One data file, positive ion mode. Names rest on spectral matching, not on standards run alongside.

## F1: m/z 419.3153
strong (>30%): 149.0229 [C8H5O3+] 71.0855 [C5H11+] 85.1004 [C6H13+] 57.0693 [C4H9+] 43.0549 [C3H7+]
medium (5-30%): 86.1022 368.8055 64.9780 351.2560 89.9911 128.1477 167.0318 419.3116 [precursor]
Annotation: [M+H]+, C26H42O4, CC(CCOC(=O)c1ccccc1C(=O)OCCC(C)CC(C)(C)C)CC(C)(C)C, Bis(3,5,5-trimethylhexyl) phthalate [level 2] Regioisomers cannot be ruled out by MS2. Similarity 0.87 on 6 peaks.

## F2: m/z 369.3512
strong (>30%): 147.1165 [C11H15+] 161.1317 [C12H17+] 369.3525 [precursor] 201.1626 [C15H21+ (C12H24 lost)] 83.0851 [C6H11+] 109.1004 [C8H13+]
medium (5-30%): 125.1322 [C9H17+] 149.1310 95.0843 301.2893 [C22H37+ (C5H8 lost)] 123.1165 [C9H15+] 111.1148 175.1406 203.1805 163.1456 205.1922 184.0751 97.0995 243.0802 229.1914 57.0703 [C4H9+] 135.1176 105.0663 119.0840 121.1018 [C9H13+] 273.2575 [C20H33+ (C7H12 lost)] 215.1805 71.0860 [C5H11+]
Annotation: Ion formula C27H45+; adduct and structure open. Likely class: Steroids and steroid derivatives. Estimated probability 1.00.

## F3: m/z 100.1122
strong (>30%): 55.0548 [C4H7+ (C2H7N lost)] 58.0293 44.0499 [C2H6N+ (C4H8 lost)] 71.9290 72.0804 [C4H10N+ (C2H4 lost)] 69.0341
medium (5-30%): 72.9363 41.0388 [C3H5+ (C3H9N lost)] 100.1101 56.0497 [C3H6N+ (C3H8 lost)] 55.9349 56.9433 57.0569 67.9344 98.0583 83.0863 [C6H11+ (NH3 lost)]
weak (<5%): 71.9521 70.0664
Annotation: Likely formula C6H13N ([M+H]+, ion C6H14N+). Estimated probability 0.96.
Ranked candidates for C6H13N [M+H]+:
  CC1CCCCN1 0.13
  Cyclohexylamine, NC1CCCCC1 0.06
  2,5-dimethylpyrrolidine, CC1CCC(C)N1 0.03
  none of these 0.78

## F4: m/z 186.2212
strong (>30%): 186.2209 [precursor] 130.1593 [C8H20N+ (C4H8 lost)] 57.0699 [C4H9+ (C8H19N lost)]
medium (5-30%): 74.0966 [C4H12N+ (C8H16 lost)] 41.0388 [C3H5+ (C9H23N lost)]
weak (<5%): 128.1409
Annotation: Ion formula C12H28N+; adduct and structure open. Likely class: Organonitrogen compounds. Estimated probability 1.00.

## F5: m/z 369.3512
strong (>30%): 369.3518 [precursor] 95.0849 [C7H11+] 109.1012 [C8H13+] 147.1147 149.1324 [C11H17+] 229.1945 [C17H25+ (C10H20 lost)] 161.1306 57.0701 [C4H9+] 81.0696 [C6H9+] 111.1147 257.2260 [C19H29+ (C8H16 lost)] 137.1336
medium (5-30%): 83.0844 [C6H11+] 135.1130 121.1000 [C9H13+] 215.1788 [C16H23+ (C11H22 lost)] 163.1495 201.1605 205.1935 219.2119 233.2213 105.0696 [C8H9+] 123.1144 127.9578 211.0915 175.1458 134.1049 189.1628 [C14H21+ (C13H24 lost)]
Annotation: Ion formula C27H45+; adduct and structure open. Likely class: Steroids and steroid derivatives. Estimated probability 1.00.
Ranked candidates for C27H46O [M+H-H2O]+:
  5alpha-cholest-7-en-3beta-ol, CC(C)CCCC(C)C1CCC2C3=CCC4CC(O)CCC4(C)C3CCC21C 0.26
  Cholesterol, CC(C)CCCC(C)C1CCC2C3CC=C4CC(O)CCC4(C)C3CCC12C 0.15
  CC(C)CCCC(C)C1CCC2C3C(O)CC4=CCCCC4(C)C3CCC12C 0.08
  CC(C)CCCC(C)C1CCC2C3C(CCC12C)C1(C)CCC(O)CC12CC32 0.04
  none of these 0.47

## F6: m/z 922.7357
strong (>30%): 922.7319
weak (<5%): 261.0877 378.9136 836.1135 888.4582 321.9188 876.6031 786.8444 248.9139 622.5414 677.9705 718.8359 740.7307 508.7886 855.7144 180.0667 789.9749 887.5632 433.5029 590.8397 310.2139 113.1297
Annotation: No annotation.

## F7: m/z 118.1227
strong (>30%): 44.0498 [C2H6N+ (C4H10O lost)] 72.0808 [C4H10N+ (C2H6O lost)] 100.1115 [C6H14N+ (H2O lost)] 45.0337 [C2H5O+ (C4H11N lost)]
medium (5-30%): 58.0646 [C3H8N+ (C3H8O lost)] 74.0963 [C4H12N+ (C2H4O lost)] 118.1216 [precursor] 59.0722 70.0647 [C4H8N+ (C2H8O lost)] 55.9347 72.9353
weak (<5%): 91.0529 90.0922
Annotation: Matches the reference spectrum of N,N-Diethylethanolamine. Formula C6H15NO, ion [M+H]+, structure CCN(CC)CCO. Belongs to Organic nitrogen compounds > Organonitrogen compounds. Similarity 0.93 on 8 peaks.

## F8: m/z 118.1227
strong (>30%): 44.0499 [C2H6N+ (C4H10O lost)] 72.0812 [C4H10N+ (C2H6O lost)] 100.1120 [C6H14N+ (H2O lost)] 45.0341 [C2H5O+ (C4H11N lost)] 58.0647 [C3H8N+ (C3H8O lost)]
medium (5-30%): 118.1220 [precursor] 74.0965 [C4H12N+ (C2H4O lost)] 59.0732 46.0653 [C2H8N+ (C4H8O lost)] 76.9344
weak (<5%): 72.9319
Annotation: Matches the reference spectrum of N,N-Diethylethanolamine. Formula C6H15NO, ion [M+H]+, structure CCN(CC)CCO. (Organic nitrogen compounds > Organonitrogen compounds). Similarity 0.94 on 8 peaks.

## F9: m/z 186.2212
strong (>30%): 186.2212 [precursor] 130.1584 [C8H20N+ (C4H8 lost)] 57.0700 [C4H9+ (C8H19N lost)]
medium (5-30%): 41.0388 [C3H5+ (C9H23N lost)] 74.0961 [C4H12N+ (C8H16 lost)] 128.1442
Annotation: Ion formula C12H28N+; adduct and structure open. Likely class: Organonitrogen compounds. Estimated probability 1.00.

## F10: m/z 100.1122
strong (>30%): 44.0501 [C2H6N+ (C4H8 lost)] 58.0291 55.0547 [C4H7+ (C2H7N lost)]
medium (5-30%): 100.1126 [precursor] 72.0813 [C4H10N+ (C2H4 lost)] 72.9369 83.0856 [C6H11+ (NH3 lost)] 71.9280 45.0344 69.0344
weak (<5%): 67.9342
Annotation: Likely formula C6H13N ([M+H]+, ion C6H14N+). Estimated probability 0.97.
Ranked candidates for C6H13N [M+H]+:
  CC1CCCCN1 0.13
  Cyclohexylamine, NC1CCCCC1 0.06
  2,5-dimethylpyrrolidine, CC1CCC(C)N1 0.03
  none of these 0.78

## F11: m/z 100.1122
strong (>30%): 44.0497 [C2H6N+ (C4H8 lost)] 55.0542 [C4H7+ (C2H7N lost)] 72.0810 [C4H10N+ (C2H4 lost)] 58.0290 41.0392 [C3H5+ (C3H9N lost)] 71.9300
medium (5-30%): 83.0854 [C6H11+ (NH3 lost)] 69.0332 82.0651 100.1109 [precursor] 55.9346 43.0293 71.0484 72.9365 58.0634
Annotation: Likely formula C6H13N ([M+H]+, ion C6H14N+). Estimated probability 0.96.
Ranked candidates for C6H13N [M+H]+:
  CC1CCCCN1 0.13
  Cyclohexylamine, NC1CCCCC1 0.06
  2,5-dimethylpyrrolidine, CC1CCC(C)N1 0.03
  none of these 0.78

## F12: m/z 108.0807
strong (>30%): 108.0799 [precursor]
medium (5-30%): 67.0540 [C5H7+ (C2H3N lost)] 65.0384 [C5H5+ (C2H5N lost)] 81.0577 93.0574 [C6H7N+•] 41.0384 [C3H5+ (C4H5N lost)]
weak (<5%): 62.9828 92.0487 [C6H6N+ (CH4 lost)] 80.0486 [C5H6N+ (C2H4 lost)] 42.0450 46.0379 91.0525 67.0942 78.0441 42.0327
Annotation: Tentative: 2,6-Dimethylpyridine (C7H9N, [M+H]+), Cc1cccc(C)n1, or a close isomer. Compound class: Organoheterocyclic compounds > Pyridines and derivatives. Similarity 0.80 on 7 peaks.

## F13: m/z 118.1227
strong (>30%): 44.0500 [C2H6N+ (C4H10O lost)] 72.0811 [C4H10N+ (C2H6O lost)] 100.1119 [C6H14N+ (H2O lost)]
medium (5-30%): 45.0339 [C2H5O+ (C4H11N lost)] 74.0961 [C4H12N+ (C2H4O lost)] 118.1222 [precursor] 59.0735 58.0654 [C3H8N+ (C3H8O lost)] 46.0653 [C2H8N+ (C4H8O lost)] 72.9378
Annotation: Putatively N,N-Diethylethanolamine (C6H15NO, [M+H]+): OCCN(CC)CC. (Organic nitrogen compounds > Organonitrogen compounds). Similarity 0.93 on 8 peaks.

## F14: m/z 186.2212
strong (>30%): 186.2204 [precursor] 130.1582 [C8H20N+ (C4H8 lost)]
medium (5-30%): 57.0698 [C4H9+ (C8H19N lost)] 74.0952 41.0387 [C3H5+ (C9H23N lost)] 128.1421
weak (<5%): 42.0417 112.0732
Annotation: Ion formula C12H28N+; adduct and structure open. Likely class: Organonitrogen compounds. Estimated probability 1.00.

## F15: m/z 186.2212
strong (>30%): 186.2216 [precursor] 130.1594 [C8H20N+ (piece *N(CCCC)CCCC)] 57.0699 [C4H9+ (piece *CCCC)]
medium (5-30%): 74.0962 [C4H12N+ (C8H16 lost)]
weak (<5%): 41.0390
Annotation: Putatively Tributylamine (C12H27N, [M+H]+): CCCCN(CCCC)CCCC.

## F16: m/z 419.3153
strong (>30%): 149.0223 [C8H5O3+] 57.0695 [C4H9+] 71.0861 [C5H11+] 85.1008 [C6H13+]
medium (5-30%): 43.0540 [C3H7+] 41.0386 368.8088 345.2368 100.1114
weak (<5%): 120.9643 387.2518 369.2612
Annotation: Bis(3,5,5-trimethylhexyl) phthalate, C26H42O4, [M+H]+, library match (level 2). SMILES CC(CCOC(=O)c1ccccc1C(=O)OCCC(C)CC(C)(C)C)CC(C)(C)C Alternative with the same formula: Maxacalcitol (C=C1C(=CC=C2CCCC3(C)C2CCC3C(C)OCCC(C)(C)O)CC(O)CC1O). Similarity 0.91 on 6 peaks.

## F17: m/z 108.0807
strong (>30%): 108.0803 [precursor]
medium (5-30%): 67.0544 [C5H7+ (C2H3N lost)] 92.0491 [C6H6N+ (CH4 lost)] 93.0571 [C6H7N+•] 65.0378 [C5H5+ (C2H5N lost)] 41.0385 [C3H5+ (C4H5N lost)] 80.0505
weak (<5%): 81.0557 79.0530 106.0635 42.0341 [C2H4N+ (C5H6 lost)] 53.0375
Annotation: Level 2: 2,6-Dimethylpyridine | C7H9N | [M+H]+ | Cc1cccc(C)n1. Class: Organoheterocyclic compounds / Pyridines and derivatives. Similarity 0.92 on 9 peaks.

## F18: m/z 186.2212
strong (>30%): 186.2205 [precursor] 130.1583 [C8H20N+ (C4H8 lost)] 57.0700 [C4H9+ (C8H19N lost)]
medium (5-30%): 74.0962 [C4H12N+ (C8H16 lost)] 41.0398
weak (<5%): 78.0416 128.1438 [C8H18N+ (C4H10 lost)]
Annotation: Ion formula C12H28N+; adduct and structure open. Likely class: Organonitrogen compounds. Estimated probability 1.00.

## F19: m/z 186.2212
strong (>30%): 186.2200 [precursor] 130.1582 [C8H20N+ (piece *N(CCCC)CCCC)] 57.0699 [C4H9+ (piece *CCCC)]
medium (5-30%): 74.0964 [C4H12N+ (C8H16 lost)] 41.0388
weak (<5%): 86.0969 [C5H12N+ (C7H16 lost)]
Annotation: [M+H]+, C12H27N, CCCCN(CCCC)CCCC, Tributylamine [level 2]. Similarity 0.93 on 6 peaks.

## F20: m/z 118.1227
strong (>30%): 44.0496 [C2H6N+ (C4H10O lost)] 72.0808 [C4H10N+ (C2H6O lost)] 118.1224 [precursor] 100.1112 [C6H14N+ (H2O lost)] 45.0340 [C2H5O+ (C4H11N lost)]
medium (5-30%): 74.0961 [C4H12N+ (C2H4O lost)] 58.0654 [C3H8N+ (C3H8O lost)] 59.0727 46.0649 [C2H8N+ (C4H8O lost)] 71.9284
weak (<5%): 100.9311
Annotation: N,N-Diethylethanolamine, C6H15NO, [M+H]+, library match (level 2). SMILES CCN(CC)CCO Isomers are not excluded. Belongs to Organic nitrogen compounds / Organonitrogen compounds. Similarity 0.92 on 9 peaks.

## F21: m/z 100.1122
strong (>30%): 44.0499 [C2H6N+ (C4H8 lost)] 58.0293 55.0546 [C4H7+ (C2H7N lost)] 72.0808 [C4H10N+ (C2H4 lost)]
medium (5-30%): 71.9293 69.0331 72.9380 100.1127 [precursor] 82.0642 57.0336 98.0589 41.0383 [C3H5+ (C3H9N lost)] 67.9346 71.9518 44.0129 55.9343
weak (<5%): 83.0859 [C6H11+ (NH3 lost)] 42.0338 [C2H4N+ (C4H10 lost)]
Annotation: Likely formula C6H13N ([M+H]+, ion C6H14N+). Estimated probability 0.96.
Ranked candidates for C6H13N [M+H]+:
  CC1CCCCN1 0.13
  Cyclohexylamine, NC1CCCCC1 0.06
  2,5-dimethylpyrrolidine, CC1CCC(C)N1 0.03
  none of these 0.78

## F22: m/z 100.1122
strong (>30%): 44.0497 [C2H6N+ (C4H8 lost)] 55.0541 [C4H7+ (C2H7N lost)] 41.0388 [C3H5+ (C3H9N lost)] 58.0290 71.9297
medium (5-30%): 100.1112 [precursor] 72.9371 72.0794 55.9348 57.9342 45.0333 69.0321 83.0840
weak (<5%): 70.0643 [C4H8N+ (C2H6 lost)]
Annotation: Likely formula C6H13N ([M+H]+, ion C6H14N+). Estimated probability 0.96.
Ranked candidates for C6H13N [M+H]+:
  CC1CCCCN1 0.13
  Cyclohexylamine, NC1CCCCC1 0.06
  2,5-dimethylpyrrolidine, CC1CCC(C)N1 0.03
  none of these 0.78

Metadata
Organism: Homo sapiens
Acquired on: 6545 Q-TOF LC/MS
Title: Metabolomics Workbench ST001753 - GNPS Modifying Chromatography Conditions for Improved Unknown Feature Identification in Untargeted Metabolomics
Tags: GNPS
Repository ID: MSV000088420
